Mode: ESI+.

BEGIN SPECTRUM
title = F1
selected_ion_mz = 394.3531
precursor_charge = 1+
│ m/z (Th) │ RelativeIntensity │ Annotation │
│ 85.1014 │ 93 │ C6H13+ │
│ 87.0443 │ 12 │  │
│ 89.0599 │ 888 │  │
│ 99.1171 │ 11 │  │
│ 107.0704 │ 94 │ C4H11O3+ │
│ 133.0861 │ 476 │  │
│ 151.0967 │ 96 │ C6H15O4+ │
│ 177.1124 │ 111 │  │
│ 195.1229 │ 999 │ C8H19O5+ │
│ 349.2952 │ 11 │  │
│ 377.3267 │ 182 │ C21H45O5+ (loss of NH3) │
END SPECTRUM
C21H48NO5+; most likely C21H44O5 as [M+NH4]+. No structure assigned. Class: Organooxygen compounds. RT = 11.0 min.
Structure candidates for C21H44O5 [M+NH4]+, most likely first: 2-[2-[2-(2-tridecoxyethoxy)ethoxy]ethoxy]ethanol, CCCCCCCCCCCCCOCCOCCOCCOCCO 0.13; 2-[2-[2-(2-tridecan-7-yloxyethoxy)ethoxy]ethoxy]ethanol, CCCCCCC(CCCCCC)OCCOCCOCCOCCO 0.06; CCCCCCCCCCCC(C)OCCOCCOCCOCCO (in silico) 0.04; other 0.77

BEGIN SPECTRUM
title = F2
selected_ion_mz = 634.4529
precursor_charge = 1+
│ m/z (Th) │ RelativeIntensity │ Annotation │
│ 87.0442 │ 587 │ C4H7O2+ │
│ 89.0599 │ 806 │ C4H9O2+ │
│ 121.0649 │ 392 │ C8H9O+ │
│ 131.0705 │ 318 │ C6H11O3+ │
│ 133.0861 │ 543 │ C6H13O3+ │
│ 147.0808 │ 310 │ C10H11O+ │
│ 149.0966 │ 109 │ C10H13O+ │
│ 165.0912 │ 226 │ C10H13O2+ │
│ 175.0970 │ 173 │ C8H15O4+ │
│ 177.1125 │ 138 │ C8H17O4+ │
│ 233.1903 │ 698 │ C16H25O+ │
│ 277.2161 │ 999 │ C18H29O2+ │
│ 617.4277 │ 120 │ C33H61O10+ (loss of NH3) │
│ 634.4522 │ 228 │ precursor │
END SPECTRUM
C33H64NO10+; most likely C33H60O10 as [M+NH4]+. No structure assigned. RT = 10.5 min.
Structure candidates for C33H60O10 [M+NH4]+, most likely first: Nonoxynol-9, CCCCCCCCCc1ccc(OCCOCCOCCOCCOCCOCCOCCOCCOCCO)cc1 0.14; COCCOCCOCCOCCOCCOCCOCCOCCOCCOc1ccc(C(C)(C)CC(C)(C)C)cc1 (in silico) 0.04; CCCCCCCCc1ccc(OCCOCCOCCOCCOCCOCCOCCOCCOCCOC)cc1 0.04; other 0.78

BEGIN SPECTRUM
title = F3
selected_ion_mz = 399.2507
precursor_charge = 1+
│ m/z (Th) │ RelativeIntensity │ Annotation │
│ 83.0857 │ 244 │ C6H11+ │
│ 98.9843 │ 151 │ H4O4P+ │
│ 101.0962 │ 329 │ C6H13O+ │
│ 124.9999 │ 54 │ C2H6O4P+ │
│ 143.0105 │ 157 │ C2H8O5P+ │
│ 199.0731 │ 999 │ C6H16O5P+ │
│ 225.0890 │ 23 │ C8H18O5P+ │
│ 243.0993 │ 31 │ C8H20O6P+ │
│ 299.1614 │ 425 │ C12H28O6P+ │
│ 399.2510 │ 74 │ precursor │
END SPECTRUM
C18H39O7P, seen as [M+H]+. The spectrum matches Tri(butoxyethyl)phosphate, CCCCOCCOP(=O)(OCCOCCCC)OCCOCCCC (MSI level 2). RT = 10.4 min

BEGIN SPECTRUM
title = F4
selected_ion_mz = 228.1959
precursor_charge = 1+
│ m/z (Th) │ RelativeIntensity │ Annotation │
│ 81.0701 │ 406 │ C6H9+ │
│ 83.0858 │ 336 │ C6H11+ │
│ 95.0856 │ 999 │ C7H11+ │
│ 97.1014 │ 256 │ C7H13+ │
│ 109.1013 │ 600 │ C8H13+ │
│ 116.9519 │ 151 │  │
│ 119.0856 │ 162 │ C9H11+ │
│ 119.9753 │ 265 │  │
│ 133.1013 │ 181 │ C10H13+ (loss of C3H13NO2) │
│ 147.1170 │ 165 │ C11H15+ (loss of C2H11NO2) │
│ 163.9651 │ 338 │  │
│ 175.1484 │ 744 │ C13H19+ (loss of 2 H2O + NH3) │
│ 193.1590 │ 340 │ C13H21O+ (loss of H2O + NH3) │
│ 228.1958 │ 190 │ precursor │
END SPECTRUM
Composition C13H26NO2+; not identified further. RT = 11.9 min

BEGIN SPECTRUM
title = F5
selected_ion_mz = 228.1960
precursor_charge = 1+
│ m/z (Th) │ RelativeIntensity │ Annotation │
│ 81.0702 │ 459 │ C6H9+ │
│ 83.0858 │ 413 │ C6H11+ │
│ 93.0700 │ 151 │ C7H9+ │
│ 95.0857 │ 999 │ C7H11+ │
│ 97.1013 │ 338 │ C7H13+ │
│ 109.1013 │ 667 │ C8H13+ │
│ 119.0858 │ 201 │ C9H11+ │
│ 133.1011 │ 206 │ C10H13+ (loss of C3H13NO2) │
│ 147.1170 │ 147 │ C11H15+ (loss of C2H11NO2) │
│ 151.1485 │ 154 │ C11H19+ (loss of C2H7NO2) │
│ 163.9653 │ 187 │  │
│ 175.1483 │ 848 │ C13H19+ (loss of 2 H2O + NH3) │
│ 193.1589 │ 328 │ C13H21O+ (loss of H2O + NH3) │
│ 228.1960 │ 192 │ precursor │
END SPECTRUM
Composition C13H26NO2+; not identified further. Class: Fatty Acyls. RT = 10.1 min

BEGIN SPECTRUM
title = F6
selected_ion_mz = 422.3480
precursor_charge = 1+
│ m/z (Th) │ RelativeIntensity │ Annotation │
│ 85.1014 │ 204 │ C6H13+ │
│ 87.0443 │ 50 │ C4H7O2+ │
│ 89.0599 │ 947 │  │
│ 107.0707 │ 150 │ C4H11O3+ │
│ 117.0548 │ 600 │ C5H9O3+ │
│ 121.1020 │ 46 │ C9H13+ │
│ 123.1159 │ 51 │  │
│ 133.0863 │ 410 │  │
│ 177.1128 │ 86 │  │
│ 191.0920 │ 45 │ C8H15O5+ │
│ 195.1229 │ 999 │ C8H19O5+ │
│ 223.1178 │ 215 │ C9H19O6+ │
│ 271.2617 │ 52 │  │
│ 377.3267 │ 303 │ C21H45O5+ (loss of CH3NO) │
END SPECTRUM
C22H48NO6+; most likely C22H44O6 as [M+NH4]+. No structure assigned. Class: Carboxylic acids and derivatives. RT = 11.3 min.
Structure candidates for C22H44O6 [M+NH4]+, most likely first: CCCCCCCCCCCCCOCCOCCOCCOCCOC=O (in silico) 0.12; other 0.88

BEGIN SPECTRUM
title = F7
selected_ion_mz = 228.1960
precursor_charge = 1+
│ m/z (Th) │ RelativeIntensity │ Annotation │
│ 81.0701 │ 384 │ C6H9+ │
│ 83.0858 │ 404 │ C6H11+ │
│ 93.0700 │ 130 │ C7H9+ │
│ 95.0857 │ 999 │ C7H11+ │
│ 97.1013 │ 271 │ C7H13+ │
│ 109.1013 │ 650 │ C8H13+ │
│ 119.0857 │ 203 │ C9H11+ │
│ 133.1014 │ 230 │ C10H13+ (loss of C3H13NO2) │
│ 147.1169 │ 133 │ C11H15+ (loss of C2H11NO2) │
│ 151.1483 │ 138 │ C11H19+ (loss of C2H7NO2) │
│ 175.1484 │ 821 │ C13H19+ (loss of 2 H2O + NH3) │
│ 193.1589 │ 400 │ C13H21O+ (loss of H2O + NH3) │
│ 211.1695 │ 122 │ C13H23O2+ (loss of NH3) │
│ 228.1963 │ 210 │ precursor │
END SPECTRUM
Composition C13H26NO2+; not identified further. Class: Fatty Acyls. RT = 11.2 min

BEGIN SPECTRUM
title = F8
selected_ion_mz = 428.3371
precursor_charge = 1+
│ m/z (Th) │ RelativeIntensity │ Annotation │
│ 81.0701 │ 516 │ C6H9+ │
│ 83.0858 │ 322 │ C6H11+ │
│ 85.1013 │ 297 │ C6H13+ │
│ 89.0599 │ 399 │  │
│ 95.0857 │ 672 │ C7H11+ │
│ 97.1012 │ 448 │ C7H13+ │
│ 109.1014 │ 502 │ C8H13+ │
│ 121.0649 │ 841 │ C8H9O+ │
│ 165.0913 │ 904 │ C10H13O2+ │
│ 229.1797 │ 265 │ C13H25O3+ │
│ 271.1537 │ 888 │ C14H23O5+ │
│ 301.2885 │ 426 │ C22H37+ │
│ 319.2997 │ 999 │ C22H39O+ │
│ 336.3263 │ 795 │ C22H42NO+ (loss of C2H4O4) │
END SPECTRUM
Composition C24H46NO5+; not identified further. RT = 10.9 min

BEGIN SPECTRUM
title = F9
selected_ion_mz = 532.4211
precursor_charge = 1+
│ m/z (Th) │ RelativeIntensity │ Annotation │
│ 81.0702 │ 81 │ C6H9+ │
│ 83.0858 │ 344 │ C6H11+ │
│ 95.0857 │ 117 │ C7H11+ │
│ 97.1013 │ 78 │ C7H13+ │
│ 109.1013 │ 63 │ C8H13+ │
│ 111.0805 │ 178 │ C7H11O+ │
│ 157.0862 │ 191 │ C8H13O3+ │
│ 175.0969 │ 413 │ C8H15O4+ │
│ 213.1124 │ 906 │ C11H17O4+ │
│ 231.1230 │ 436 │ C11H19O5+ │
│ 259.1175 │ 72 │ C12H19O6+ │
│ 341.3058 │ 548 │ C21H41O3+ │
│ 397.3311 │ 79 │ C24H45O4+ │
│ 497.3841 │ 999 │ C29H53O6+ (loss of H2O + NH3) │
END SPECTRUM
C29H58NO7+; most likely C29H54O7 as [M+NH4]+. No structure assigned. RT = 11.7 min

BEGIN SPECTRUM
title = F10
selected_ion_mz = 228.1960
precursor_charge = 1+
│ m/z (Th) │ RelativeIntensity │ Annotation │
│ 81.0702 │ 413 │ C6H9+ │
│ 83.0858 │ 374 │ C6H11+ │
│ 95.0856 │ 999 │ C7H11+ │
│ 97.1012 │ 283 │ C7H13+ │
│ 109.1013 │ 677 │ C8H13+ │
│ 116.9517 │ 144 │  │
│ 119.0854 │ 216 │ C9H11+ │
│ 119.9753 │ 211 │  │
│ 133.1013 │ 199 │ C10H13+ (loss of C3H13NO2) │
│ 163.9652 │ 260 │  │
│ 175.1483 │ 796 │ C13H19+ (loss of 2 H2O + NH3) │
│ 193.1592 │ 344 │ C13H21O+ (loss of H2O + NH3) │
│ 211.1694 │ 145 │ C13H23O2+ (loss of NH3) │
│ 228.1969 │ 229 │ precursor │
END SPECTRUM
Composition C13H26NO2+; not identified further. RT = 10.3 min

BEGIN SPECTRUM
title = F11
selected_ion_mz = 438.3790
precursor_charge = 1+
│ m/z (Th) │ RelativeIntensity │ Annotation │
│ 85.1014 │ 108 │ C6H13+ │
│ 87.0442 │ 14 │  │
│ 89.0599 │ 999 │  │
│ 97.1015 │ 11 │  │
│ 99.1170 │ 11 │  │
│ 107.0703 │ 21 │  │
│ 133.0861 │ 743 │  │
│ 149.0236 │ 14 │  │
│ 151.0969 │ 62 │ C6H15O4+ │
│ 177.1124 │ 122 │  │
│ 183.2107 │ 12 │  │
│ 195.1230 │ 50 │ C8H19O5+ │
│ 239.1492 │ 819 │ C10H23O6+ │
│ 421.3530 │ 134 │ C23H49O6+ (loss of NH3) │
END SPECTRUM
C23H52NO6+; most likely C23H48O6 as [M+NH4]+. No structure assigned. RT = 11.0 min.
Structure candidates for C23H48O6 [M+NH4]+, most likely first: 2-[2-[2-[2-(2-tridecoxyethoxy)ethoxy]ethoxy]ethoxy]ethanol, CCCCCCCCCCCCCOCCOCCOCCOCCOCCO 0.30; other 0.70

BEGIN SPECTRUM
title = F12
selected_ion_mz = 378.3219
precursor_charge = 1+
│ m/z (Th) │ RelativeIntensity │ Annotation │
│ 85.1013 │ 451 │ C6H13+ │
│ 87.0443 │ 787 │ C4H7O2+ │
│ 89.0599 │ 573 │  │
│ 98.0001 │ 301 │  │
│ 133.0856 │ 147 │  │
│ 151.0967 │ 999 │ C6H15O4+ │
│ 161.0814 │ 170 │ C7H13O4+ │
│ 170.1811 │ 40 │  │
│ 179.0918 │ 479 │ C7H15O5+ │
│ 361.2941 │ 46 │ C20H41O5+ (loss of NH3) │
END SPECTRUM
C20H44NO5+; most likely C20H40O5 as [M+NH4]+. No structure assigned. RT = 11.2 min

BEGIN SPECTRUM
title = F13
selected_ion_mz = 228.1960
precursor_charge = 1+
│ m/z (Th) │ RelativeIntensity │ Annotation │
│ 81.0702 │ 441 │ C6H9+ │
│ 83.0858 │ 390 │ C6H11+ │
│ 95.0857 │ 999 │ C7H11+ │
│ 97.1013 │ 300 │ C7H13+ │
│ 109.1013 │ 723 │ C8H13+ │
│ 119.0857 │ 230 │ C9H11+ │
│ 133.1013 │ 243 │ C10H13+ (loss of C3H13NO2) │
│ 147.1171 │ 142 │ C11H15+ (loss of C2H11NO2) │
│ 151.1482 │ 144 │ C11H19+ (loss of C2H7NO2) │
│ 163.9651 │ 144 │  │
│ 175.1484 │ 894 │ C13H19+ (loss of 2 H2O + NH3) │
│ 193.1589 │ 357 │ C13H21O+ (loss of H2O + NH3) │
│ 211.1699 │ 138 │ C13H23O2+ (loss of NH3) │
│ 228.1968 │ 205 │ precursor │
END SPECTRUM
Composition C13H26NO2+; not identified further. RT = 11.3 min

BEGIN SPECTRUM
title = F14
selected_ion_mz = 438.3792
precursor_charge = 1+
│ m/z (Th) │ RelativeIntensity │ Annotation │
│ 85.1013 │ 120 │ C6H13+ │
│ 89.0599 │ 999 │  │
│ 95.0858 │ 21 │  │
│ 97.1015 │ 21 │  │
│ 133.0860 │ 704 │  │
│ 149.0235 │ 145 │  │
│ 151.0968 │ 61 │ C6H15O4+ │
│ 177.1123 │ 122 │  │
│ 195.1229 │ 41 │ C8H19O5+ │
│ 239.1490 │ 497 │ C10H23O6+ │
│ 271.2646 │ 22 │  │
│ 347.2956 │ 99 │  │
│ 357.2814 │ 40 │  │
│ 421.3528 │ 278 │ C23H49O6+ (loss of NH3) │
END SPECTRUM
C23H52NO6+; most likely C23H48O6 as [M+NH4]+. No structure assigned. Class: Organooxygen compounds. RT = 11.1 min.
Structure candidates for C23H48O6 [M+NH4]+, most likely first: 2-[2-[2-[2-(2-tridecoxyethoxy)ethoxy]ethoxy]ethoxy]ethanol, CCCCCCCCCCCCCOCCOCCOCCOCCOCCO 0.30; other 0.70

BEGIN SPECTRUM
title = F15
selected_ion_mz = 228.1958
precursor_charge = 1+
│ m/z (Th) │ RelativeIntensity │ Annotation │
│ 81.0701 │ 406 │ C6H9+ │
│ 83.0858 │ 356 │ C6H11+ │
│ 93.0701 │ 136 │ C7H9+ │
│ 95.0857 │ 999 │ C7H11+ │
│ 97.1013 │ 320 │ C7H13+ │
│ 109.1013 │ 626 │ C8H13+ │
│ 119.0857 │ 186 │ C9H11+ │
│ 133.1013 │ 241 │ C10H13+ (loss of C3H13NO2) │
│ 147.1171 │ 142 │ C11H15+ (loss of C2H11NO2) │
│ 151.1483 │ 110 │ C11H19+ (loss of C2H7NO2) │
│ 175.1483 │ 811 │ C13H19+ (loss of 2 H2O + NH3) │
│ 193.1589 │ 374 │ C13H21O+ (loss of H2O + NH3) │
│ 211.1696 │ 146 │ C13H23O2+ (loss of NH3) │
│ 228.1962 │ 200 │ precursor │
END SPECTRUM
Composition C13H26NO2+; not identified further. Class: Fatty Acyls. RT = 10.9 min

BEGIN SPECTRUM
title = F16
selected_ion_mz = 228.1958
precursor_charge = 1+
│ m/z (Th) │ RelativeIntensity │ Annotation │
│ 81.0701 │ 423 │ C6H9+ │
│ 83.0857 │ 416 │ C6H11+ │
│ 93.0700 │ 131 │ C7H9+ │
│ 95.0856 │ 999 │ C7H11+ │
│ 97.1013 │ 310 │ C7H13+ │
│ 109.1013 │ 671 │ C8H13+ │
│ 119.0857 │ 188 │ C9H11+ │
│ 133.1013 │ 241 │ C10H13+ (loss of C3H13NO2) │
│ 147.1169 │ 138 │ C11H15+ (loss of C2H11NO2) │
│ 151.1483 │ 128 │ C11H19+ (loss of C2H7NO2) │
│ 175.1483 │ 820 │ C13H19+ (loss of 2 H2O + NH3) │
│ 193.1588 │ 371 │ C13H21O+ (loss of H2O + NH3) │
│ 211.1694 │ 124 │ C13H23O2+ (loss of NH3) │
│ 228.1965 │ 190 │ precursor │
END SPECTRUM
Composition C13H26NO2+; not identified further. Class: Fatty Acyls. RT = 10.8 min

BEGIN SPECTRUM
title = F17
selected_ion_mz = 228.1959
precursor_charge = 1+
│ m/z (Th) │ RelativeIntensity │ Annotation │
│ 81.0701 │ 361 │ C6H9+ │
│ 83.0858 │ 361 │ C6H11+ │
│ 93.0701 │ 127 │ C7H9+ │
│ 95.0856 │ 999 │ C7H11+ │
│ 97.1013 │ 295 │ C7H13+ │
│ 109.1013 │ 659 │ C8H13+ │
│ 111.0806 │ 116 │ C7H11O+ │
│ 119.0856 │ 190 │ C9H11+ │
│ 133.1012 │ 222 │ C10H13+ (loss of C3H13NO2) │
│ 147.1169 │ 146 │ C11H15+ (loss of C2H11NO2) │
│ 175.1483 │ 861 │ C13H19+ (loss of 2 H2O + NH3) │
│ 193.1589 │ 399 │ C13H21O+ (loss of H2O + NH3) │
│ 211.1696 │ 139 │ C13H23O2+ (loss of NH3) │
│ 228.1962 │ 226 │ precursor │
END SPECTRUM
Composition C13H26NO2+; not identified further. Class: Fatty Acyls. RT = 11.0 min

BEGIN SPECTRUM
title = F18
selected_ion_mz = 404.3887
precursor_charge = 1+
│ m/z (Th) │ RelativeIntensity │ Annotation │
│ 83.0858 │ 13 │  │
│ 91.0543 │ 118 │ C7H7+ │
│ 95.0856 │ 17 │  │
│ 97.0649 │ 13 │  │
│ 107.0492 │ 396 │ C7H7O+ │
│ 109.1014 │ 14 │  │
│ 136.1120 │ 19 │  │
│ 137.0961 │ 19 │  │
│ 141.0912 │ 33 │  │
│ 267.2687 │ 16 │  │
│ 296.3309 │ 125 │ C20H42N+ │
│ 298.3464 │ 499 │ C20H44N+ │
│ 312.3256 │ 45 │ C20H42NO+ (loss of C7H8) │
│ 404.3889 │ 999 │ precursor │
END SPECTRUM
C27H50NO+; most likely C27H50NO as [M]+. No structure assigned. RT = 10.7 min.
Structure candidates for C27H50NO [M]+, most likely first: [hydroxy(phenyl)methyl]-dimethyl-octadecylazanium, CCCCCCCCCCCCCCCCCC[N+](C)(C)C(O)c1ccccc1 0.44; other 0.56

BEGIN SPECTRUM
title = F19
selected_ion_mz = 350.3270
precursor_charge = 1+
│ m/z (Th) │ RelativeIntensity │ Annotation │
│ 85.1014 │ 158 │ C6H13+ │
│ 89.0599 │ 710 │  │
│ 107.0704 │ 51 │ C4H11O3+ │
│ 117.0911 │ 17 │  │
│ 133.0860 │ 144 │  │
│ 151.0967 │ 999 │ C6H15O4+ │
│ 333.3004 │ 29 │  │
END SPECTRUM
C19H44NO4+; most likely C19H40O4 as [M+NH4]+. No structure assigned. Class: Organooxygen compounds. RT = 11.1 min.
Structure candidates for C19H40O4 [M+NH4]+, most likely first: 2-[2-(2-tridecoxyethoxy)ethoxy]ethanol, CCCCCCCCCCCCCOCCOCCOCCO 0.50; 2-[2-(2-tridecan-2-yloxyethoxy)ethoxy]ethanol, CCCCCCCCCCCC(C)OCCOCCOCCO 0.09; other 0.41

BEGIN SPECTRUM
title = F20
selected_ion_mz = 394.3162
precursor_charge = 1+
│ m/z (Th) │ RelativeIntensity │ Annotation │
│ 85.0650 │ 372 │ C5H9O+ │
│ 85.1014 │ 503 │ C6H13+ │
│ 87.0443 │ 124 │ C4H7O2+ │
│ 89.0598 │ 999 │ C4H9O2+ │
│ 103.0389 │ 111 │ C4H7O3+ │
│ 107.0704 │ 112 │ C4H11O3+ │
│ 113.0962 │ 168 │ C7H13O+ │
│ 133.0860 │ 476 │ C6H13O3+ │
│ 147.1012 │ 92 │ C7H15O3+ │
│ 163.0961 │ 120 │ C7H15O4+ │
│ 177.1127 │ 141 │ C8H17O4+ │
│ 184.0737 │ 163 │  │
│ 195.1228 │ 999 │ C8H19O5+ │
│ 377.3272 │ 742 │  │
END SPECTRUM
C20H44NO6+; most likely C20H40O6 as [M+NH4]+. No structure assigned. RT = 10.9 min

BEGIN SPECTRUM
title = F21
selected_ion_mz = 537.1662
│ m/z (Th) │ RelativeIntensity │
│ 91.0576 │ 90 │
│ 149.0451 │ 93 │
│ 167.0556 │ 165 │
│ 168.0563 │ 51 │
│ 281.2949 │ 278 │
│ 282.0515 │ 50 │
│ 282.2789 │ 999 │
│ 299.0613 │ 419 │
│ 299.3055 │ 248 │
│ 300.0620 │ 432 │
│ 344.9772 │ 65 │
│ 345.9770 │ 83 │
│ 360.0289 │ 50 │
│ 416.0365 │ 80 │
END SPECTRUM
No annotation. RT = 11.7 min

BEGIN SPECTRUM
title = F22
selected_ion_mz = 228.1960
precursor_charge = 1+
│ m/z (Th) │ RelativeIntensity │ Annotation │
│ 81.0702 │ 391 │ C6H9+ │
│ 83.0858 │ 362 │ C6H11+ │
│ 93.0701 │ 122 │ C7H9+ │
│ 95.0856 │ 999 │ C7H11+ │
│ 97.1013 │ 296 │ C7H13+ │
│ 109.1013 │ 643 │ C8H13+ │
│ 111.0806 │ 132 │ C7H11O+ │
│ 119.0857 │ 173 │ C9H11+ │
│ 133.1013 │ 228 │ C10H13+ (loss of C3H13NO2) │
│ 147.1170 │ 146 │ C11H15+ (loss of C2H11NO2) │
│ 151.1483 │ 125 │ C11H19+ (loss of C2H7NO2) │
│ 175.1483 │ 783 │ C13H19+ (loss of 2 H2O + NH3) │
│ 193.1589 │ 374 │ C13H21O+ (loss of H2O + NH3) │
│ 228.1962 │ 184 │ precursor │
END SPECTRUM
Composition C13H26NO2+; not identified further. RT = 11.4 min

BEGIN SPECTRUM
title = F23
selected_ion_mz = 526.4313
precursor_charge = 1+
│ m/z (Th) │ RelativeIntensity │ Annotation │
│ 85.1016 │ 97 │ C6H13+ │
│ 87.0443 │ 47 │ C4H7O2+ │
│ 89.0599 │ 999 │  │
│ 97.1014 │ 37 │  │
│ 133.0861 │ 660 │  │
│ 149.0238 │ 95 │  │
│ 177.1125 │ 197 │  │
│ 239.1484 │ 43 │ C10H23O6+ │
│ 277.1435 │ 54 │  │
│ 283.1752 │ 39 │  │
│ 327.2016 │ 253 │ C14H31O8+ │
│ 447.3492 │ 42 │  │
│ 509.4023 │ 101 │  │
│ 526.4293 │ 43 │ precursor │
END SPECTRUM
C27H60NO8+; most likely C27H56O8 as [M+NH4]+. No structure assigned. Class: Organooxygen compounds. RT = 11.1 min.
Structure candidates for C27H56O8 [M+NH4]+, most likely first: CCCCCCCCCCCCCOCCOCCOCCOCCOCCOCCOCCO 0.19; CCCCCCCCCCCC(C)OCCOCCOCCOCCOCCOCCOCCO (in silico) 0.10; other 0.71

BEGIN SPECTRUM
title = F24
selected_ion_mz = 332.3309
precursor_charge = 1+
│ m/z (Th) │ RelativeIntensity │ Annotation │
│ 91.0543 │ 349 │ C7H7+ │
│ 149.0599 │ 22 │  │
│ 240.2687 │ 211 │ C16H34N+ (loss of C7H8) │
│ 332.3312 │ 999 │ precursor │
END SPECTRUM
Composition C23H42N+; not identified further. Class: Benzene and substituted derivatives. RT = 10.6 min

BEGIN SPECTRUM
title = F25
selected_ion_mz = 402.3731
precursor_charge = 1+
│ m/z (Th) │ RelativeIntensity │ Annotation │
│ 81.0700 │ 19 │ C6H9+ │
│ 83.0857 │ 14 │ C6H11+ │
│ 84.0808 │ 13 │  │
│ 85.0649 │ 12 │  │
│ 85.1015 │ 17 │ C6H13+ │
│ 91.0544 │ 331 │ C7H7+ │
│ 95.0858 │ 31 │ C7H11+ │
│ 109.1013 │ 27 │ C8H13+ │
│ 123.1168 │ 12 │  │
│ 267.2682 │ 211 │ C18H35O+ │
│ 283.2634 │ 44 │  │
│ 310.3101 │ 193 │ C20H40NO+ (loss of C7H8) │
│ 340.3568 │ 19 │  │
│ 402.3731 │ 999 │ precursor │
END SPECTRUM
Composition C27H48NO+; not identified further. RT = 10.4 min.
Structure candidates for C27H48NO [M]+, most likely first: CCCCCCCCCCCCCCC(=O)CCC[N+](C)(C)Cc1ccccc1 (in silico) 0.09; CCCCCCCCCCCCCC(=O)CCCC[N+](C)(C)Cc1ccccc1 (in silico) 0.04; other 0.87

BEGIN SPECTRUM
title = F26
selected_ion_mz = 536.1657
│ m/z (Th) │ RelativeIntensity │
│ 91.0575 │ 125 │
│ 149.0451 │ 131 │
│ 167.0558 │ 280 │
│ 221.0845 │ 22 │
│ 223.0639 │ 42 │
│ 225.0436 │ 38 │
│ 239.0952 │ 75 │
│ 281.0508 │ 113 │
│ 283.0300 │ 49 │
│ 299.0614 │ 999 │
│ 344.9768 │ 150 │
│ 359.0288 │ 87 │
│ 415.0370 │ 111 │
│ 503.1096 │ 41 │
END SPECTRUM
Unknown. RT = 11.7 min

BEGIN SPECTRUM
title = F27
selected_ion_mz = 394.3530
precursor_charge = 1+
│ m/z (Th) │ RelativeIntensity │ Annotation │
│ 83.0861 │ 32 │  │
│ 85.1015 │ 134 │ C6H13+ │
│ 89.0599 │ 999 │  │
│ 105.0701 │ 146 │ C8H9+ │
│ 107.0704 │ 50 │ C4H11O3+ │
│ 125.0966 │ 40 │ C8H13O+ │
│ 133.0860 │ 539 │  │
│ 151.0967 │ 89 │ C6H15O4+ │
│ 177.1124 │ 120 │  │
│ 195.1230 │ 801 │ C8H19O5+ │
│ 217.1431 │ 43 │  │
│ 349.2941 │ 43 │ C19H41O5+ (loss of C2H7N) │
│ 377.3271 │ 412 │ C21H45O5+ (loss of NH3) │
│ 394.3481 │ 33 │  │
END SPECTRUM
C21H48NO5+; most likely C21H44O5 as [M+NH4]+. No structure assigned. Class: Organooxygen compounds. RT = 11.1 min.
Structure candidates for C21H44O5 [M+NH4]+, most likely first: 2-[2-[2-(2-tridecoxyethoxy)ethoxy]ethoxy]ethanol, CCCCCCCCCCCCCOCCOCCOCCOCCO 0.13; 2-[2-[2-(2-tridecan-7-yloxyethoxy)ethoxy]ethoxy]ethanol, CCCCCCC(CCCCCC)OCCOCCOCCOCCO 0.06; CCCCCCCCCCCC(C)OCCOCCOCCOCCO (in silico) 0.04; other 0.77

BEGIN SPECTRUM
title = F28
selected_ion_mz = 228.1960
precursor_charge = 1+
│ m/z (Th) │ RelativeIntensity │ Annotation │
│ 81.0702 │ 356 │ C6H9+ │
│ 83.0858 │ 432 │ C6H11+ │
│ 93.0698 │ 130 │ C7H9+ │
│ 95.0856 │ 999 │ C7H11+ │
│ 97.1014 │ 297 │ C7H13+ │
│ 109.1014 │ 655 │ C8H13+ │
│ 116.9518 │ 165 │  │
│ 119.0858 │ 209 │ C9H11+ │
│ 119.9754 │ 210 │  │
│ 133.1014 │ 217 │ C10H13+ (loss of C3H13NO2) │
│ 163.9652 │ 374 │  │
│ 175.1483 │ 783 │ C13H19+ (loss of 2 H2O + NH3) │
│ 193.1589 │ 387 │ C13H21O+ (loss of H2O + NH3) │
│ 228.1973 │ 164 │ precursor │
END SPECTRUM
Composition C13H26NO2+; not identified further. Class: Fatty Acyls. RT = 11.7 min

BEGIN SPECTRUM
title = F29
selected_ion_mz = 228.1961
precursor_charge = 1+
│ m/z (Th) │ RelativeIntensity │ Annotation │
│ 81.0702 │ 402 │ C6H9+ │
│ 83.0858 │ 373 │ C6H11+ │
│ 95.0857 │ 999 │ C7H11+ │
│ 97.1014 │ 291 │ C7H13+ │
│ 109.1014 │ 682 │ C8H13+ │
│ 119.0857 │ 194 │ C9H11+ │
│ 119.9754 │ 121 │  │
│ 133.1014 │ 273 │ C10H13+ (loss of C3H13NO2) │
│ 147.1172 │ 126 │ C11H15+ (loss of C2H11NO2) │
│ 151.1484 │ 133 │ C11H19+ (loss of C2H7NO2) │
│ 163.9653 │ 234 │  │
│ 175.1485 │ 843 │ C13H19+ (loss of 2 H2O + NH3) │
│ 193.1591 │ 391 │ C13H21O+ (loss of H2O + NH3) │
│ 228.1963 │ 193 │ precursor │
END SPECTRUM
Composition C13H26NO2+; not identified further. RT = 11.5 min

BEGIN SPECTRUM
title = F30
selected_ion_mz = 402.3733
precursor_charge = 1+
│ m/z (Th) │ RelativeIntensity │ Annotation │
│ 81.0702 │ 6 │  │
│ 91.0544 │ 319 │ C7H7+ │
│ 95.0857 │ 8 │  │
│ 283.2630 │ 263 │  │
│ 310.3102 │ 245 │ C20H40NO+ (loss of C7H8) │
│ 402.3734 │ 999 │ precursor │
END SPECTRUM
Composition C27H48NO+; not identified further. RT = 10.2 min.
Structure candidates, most likely first: N-benzylicosanamide, CCCCCCCCCCCCCCCCCCCC(=O)NCc1ccccc1 as [M+H]+ 0.28; 4-benzyl-4-hexadecylmorpholin-4-ium, CCCCCCCCCCCCCCCC[N+]1(Cc2ccccc2)CCOCC1 as [M]+ 0.07; benzyl-[(12R)-12-hydroxyoctadec-9-enyl]-dimethylazanium, CCCCCCC(O)CC=CCCCCCCCC[N+](C)(C)Cc1ccccc1 as [M]+ 0.06; benzyl-dimethyl-octadecanoylazanium, CCCCCCCCCCCCCCCCCC(=O)[N+](C)(C)Cc1ccccc1 as [M]+ 0.06; other 0.53

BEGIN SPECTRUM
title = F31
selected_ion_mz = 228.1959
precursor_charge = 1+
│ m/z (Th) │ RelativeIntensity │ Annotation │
│ 81.0701 │ 405 │ C6H9+ │
│ 83.0858 │ 406 │ C6H11+ │
│ 95.0857 │ 999 │ C7H11+ │
│ 97.1013 │ 317 │ C7H13+ │
│ 109.1013 │ 731 │ C8H13+ │
│ 111.0807 │ 138 │ C7H11O+ │
│ 116.9518 │ 177 │  │
│ 119.0858 │ 192 │ C9H11+ │
│ 119.9753 │ 259 │  │
│ 133.1012 │ 254 │ C10H13+ (loss of C3H13NO2) │
│ 163.9652 │ 391 │  │
│ 175.1483 │ 868 │ C13H19+ (loss of 2 H2O + NH3) │
│ 193.1588 │ 392 │ C13H21O+ (loss of H2O + NH3) │
│ 228.1970 │ 163 │ precursor │
END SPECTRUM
Composition C13H26NO2+; not identified further. Class: Fatty Acyls. RT = 11.9 min

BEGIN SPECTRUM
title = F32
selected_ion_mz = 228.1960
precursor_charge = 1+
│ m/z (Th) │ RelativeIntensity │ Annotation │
│ 81.0702 │ 393 │ C6H9+ │
│ 83.0858 │ 323 │ C6H11+ │
│ 93.0700 │ 126 │ C7H9+ │
│ 95.0857 │ 999 │ C7H11+ │
│ 97.1013 │ 288 │ C7H13+ │
│ 109.1014 │ 594 │ C8H13+ │
│ 116.9518 │ 179 │  │
│ 119.9754 │ 320 │  │
│ 133.1016 │ 193 │ C10H13+ (loss of C3H13NO2) │
│ 147.1167 │ 146 │ C11H15+ (loss of C2H11NO2) │
│ 163.9653 │ 434 │  │
│ 175.1483 │ 829 │ C13H19+ (loss of 2 H2O + NH3) │
│ 193.1589 │ 389 │ C13H21O+ (loss of H2O + NH3) │
│ 228.1966 │ 175 │ precursor │
END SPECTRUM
Composition C13H26NO2+; not identified further. RT = 11.8 min

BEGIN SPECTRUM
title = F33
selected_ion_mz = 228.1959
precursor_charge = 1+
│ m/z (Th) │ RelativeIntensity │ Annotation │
│ 81.0701 │ 398 │ C6H9+ │
│ 83.0858 │ 388 │ C6H11+ │
│ 95.0856 │ 999 │ C7H11+ │
│ 97.1013 │ 281 │ C7H13+ │
│ 109.1013 │ 659 │ C8H13+ │
│ 119.0856 │ 171 │ C9H11+ │
│ 119.9752 │ 181 │  │
│ 133.1013 │ 242 │ C10H13+ (loss of C3H13NO2) │
│ 147.1166 │ 140 │ C11H15+ (loss of C2H11NO2) │
│ 151.1484 │ 136 │ C11H19+ (loss of C2H7NO2) │
│ 163.9651 │ 319 │  │
│ 175.1484 │ 819 │ C13H19+ (loss of 2 H2O + NH3) │
│ 193.1589 │ 380 │ C13H21O+ (loss of H2O + NH3) │
│ 228.1966 │ 182 │ precursor │
END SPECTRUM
Composition C13H26NO2+; not identified further. Class: Fatty Acyls. RT = 11.6 min

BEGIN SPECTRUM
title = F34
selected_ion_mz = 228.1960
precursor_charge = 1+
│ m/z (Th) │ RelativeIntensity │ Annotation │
│ 81.0702 │ 368 │ C6H9+ │
│ 83.0858 │ 366 │ C6H11+ │
│ 95.0857 │ 999 │ C7H11+ │
│ 97.1013 │ 294 │ C7H13+ │
│ 109.1014 │ 641 │ C8H13+ │
│ 111.0807 │ 128 │ C7H11O+ │
│ 119.0858 │ 176 │ C9H11+ │
│ 133.1014 │ 223 │ C10H13+ (loss of C3H13NO2) │
│ 147.1171 │ 134 │ C11H15+ (loss of C2H11NO2) │
│ 151.1483 │ 142 │ C11H19+ (loss of C2H7NO2) │
│ 175.1484 │ 834 │ C13H19+ (loss of 2 H2O + NH3) │
│ 193.1590 │ 417 │ C13H21O+ (loss of H2O + NH3) │
│ 211.1694 │ 122 │ C13H23O2+ (loss of NH3) │
│ 228.1965 │ 197 │ precursor │
END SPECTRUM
Composition C13H26NO2+; not identified further. Class: Fatty Acyls. RT = 11.1 min

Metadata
Instrument: Q-Exactive
Study design: Non-targeted LC-MS/MS of dissolved organic matter extracts from seawater at a pier. Runs appear to cover different sample volumes or extraction amounts (100, 500, 1000, 1L1g) with five replicates each plus blanks.
Method: Q-Exactive LC-MS/MS
Run type: blank
Dataset: DOM Scripps Pier - 02162016
